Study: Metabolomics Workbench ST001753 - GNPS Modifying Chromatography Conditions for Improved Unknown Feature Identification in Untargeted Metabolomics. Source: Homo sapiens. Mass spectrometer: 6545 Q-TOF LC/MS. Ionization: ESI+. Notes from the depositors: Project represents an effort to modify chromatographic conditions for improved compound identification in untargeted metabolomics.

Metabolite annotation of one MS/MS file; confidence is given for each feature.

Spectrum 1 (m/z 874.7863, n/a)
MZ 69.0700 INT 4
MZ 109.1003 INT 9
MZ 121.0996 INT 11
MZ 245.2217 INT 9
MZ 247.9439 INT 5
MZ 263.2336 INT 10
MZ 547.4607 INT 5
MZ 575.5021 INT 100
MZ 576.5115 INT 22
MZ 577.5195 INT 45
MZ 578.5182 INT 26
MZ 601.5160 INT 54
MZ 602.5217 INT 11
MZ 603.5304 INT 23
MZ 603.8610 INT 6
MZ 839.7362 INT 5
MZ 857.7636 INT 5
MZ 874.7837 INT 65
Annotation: triacylglycerol; TG 52:3; C55H100O6; [M+NH4]+.
Annotated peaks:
- 874.7837 C55H104NO6+ precursor
- 603.5304 C39H71O4+
- 601.5160 C39H69O4+
- 577.5195 C37H69O4+
- 576.5115 C37H68O4+•
- 575.5021 C37H67O4+
- 109.1003 C8H13+
- 69.0700 C5H9+

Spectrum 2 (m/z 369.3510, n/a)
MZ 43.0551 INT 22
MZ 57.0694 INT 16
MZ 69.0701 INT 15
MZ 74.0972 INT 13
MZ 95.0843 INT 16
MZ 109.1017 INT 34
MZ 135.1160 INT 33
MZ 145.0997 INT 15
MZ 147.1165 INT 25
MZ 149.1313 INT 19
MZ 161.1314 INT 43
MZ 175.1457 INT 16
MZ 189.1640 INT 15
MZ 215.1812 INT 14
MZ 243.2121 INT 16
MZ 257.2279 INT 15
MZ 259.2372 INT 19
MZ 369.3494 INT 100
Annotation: Composition C27H45+; not identified further. Class: Steroids and steroid derivatives. (p = 0.94).
Structure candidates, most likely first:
- Cholesta-3,5-diene, CC(C)CCCC(C)C1CCC2C3CC=C4C=CCCC4(C)C3CCC12C as [M+H]+, p=0.05
- Cholesterol, CC(C)CCCC(C)C1CCC2C3CC=C4CC(O)CCC4(C)C3CCC12C as [M+H-H2O]+, p=0.05
- none of these, p=0.90
Annotated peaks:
- 369.3494 C27H45+ precursor
- 189.1640 C14H21+
- 161.1314 C12H17+
- 149.1313 C11H17+
- 147.1165 C11H15+
- 135.1160 C10H15+
- 109.1017 C8H13+
- 95.0843 C7H11+
- 69.0701 C5H9+
- 57.0694 C4H9+
- 43.0551 C3H7+

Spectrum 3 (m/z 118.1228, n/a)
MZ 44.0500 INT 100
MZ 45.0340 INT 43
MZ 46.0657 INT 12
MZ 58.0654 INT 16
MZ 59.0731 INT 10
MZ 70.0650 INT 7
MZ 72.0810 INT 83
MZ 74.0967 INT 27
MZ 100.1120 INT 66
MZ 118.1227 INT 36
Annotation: N,N-Diethylethanolamine, C6H15NO, [M+H]+, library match (level 2). SMILES CCN(CC)CCO. Compound class: Organic nitrogen compounds > Organonitrogen compounds.
Annotated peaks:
- 118.1227 C6H16NO+ precursor
- 100.1120 C6H14N+ loss of H2O
- 74.0967 C4H12N+ loss of C2H4O
- 72.0810 C4H10N+ loss of C2H6O
- 70.0650 C4H8N+ loss of C2H8O
- 58.0654 C3H8N+ loss of C3H8O
- 46.0657 C2H8N+ loss of C4H8O
- 45.0340 C2H5O+ loss of C4H11N
- 44.0500 C2H6N+ loss of C4H10O

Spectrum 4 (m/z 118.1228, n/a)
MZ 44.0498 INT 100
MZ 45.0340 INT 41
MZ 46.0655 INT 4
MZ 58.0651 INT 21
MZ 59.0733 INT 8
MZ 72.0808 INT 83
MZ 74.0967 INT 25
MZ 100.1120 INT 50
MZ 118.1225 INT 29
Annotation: Level 2: N,N-Diethylethanolamine | C6H15NO | [M+H]+ | C(O)CN(CC)CC. Class: Organonitrogen compounds.
Annotated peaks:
- 118.1225 C6H16NO+ precursor
- 100.1120 C6H14N+ loss of H2O
- 74.0967 C4H12N+ loss of C2H4O
- 72.0808 C4H10N+ loss of C2H6O
- 58.0651 C3H8N+ loss of C3H8O
- 46.0655 C2H8N+ loss of C4H8O
- 45.0340 C2H5O+ loss of C4H11N
- 44.0498 C2H6N+ loss of C4H10O

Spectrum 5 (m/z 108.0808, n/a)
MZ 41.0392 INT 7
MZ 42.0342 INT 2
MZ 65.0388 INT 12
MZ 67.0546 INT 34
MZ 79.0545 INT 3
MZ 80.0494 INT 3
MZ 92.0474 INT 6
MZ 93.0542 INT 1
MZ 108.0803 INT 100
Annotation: 2,6-Dimethylpyridine, C7H9N, [M+H]+, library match (level 2). SMILES Cc1cccc(C)n1 Alternative with the same formula: 3,5-Dimethylpyridine (Cc1cncc(C)c1). Belongs to Organoheterocyclic compounds / Pyridines and derivatives.
Annotated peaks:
- 108.0803 C7H10N+ precursor
- 80.0494 C5H6N+ loss of C2H4
- 79.0545 C6H7+ loss of CH3N
- 67.0546 C5H7+ loss of C2H3N
- 65.0388 C5H5+ loss of C2H5N
- 42.0342 C2H4N+ loss of C5H6
- 41.0392 C3H5+ loss of C4H5N
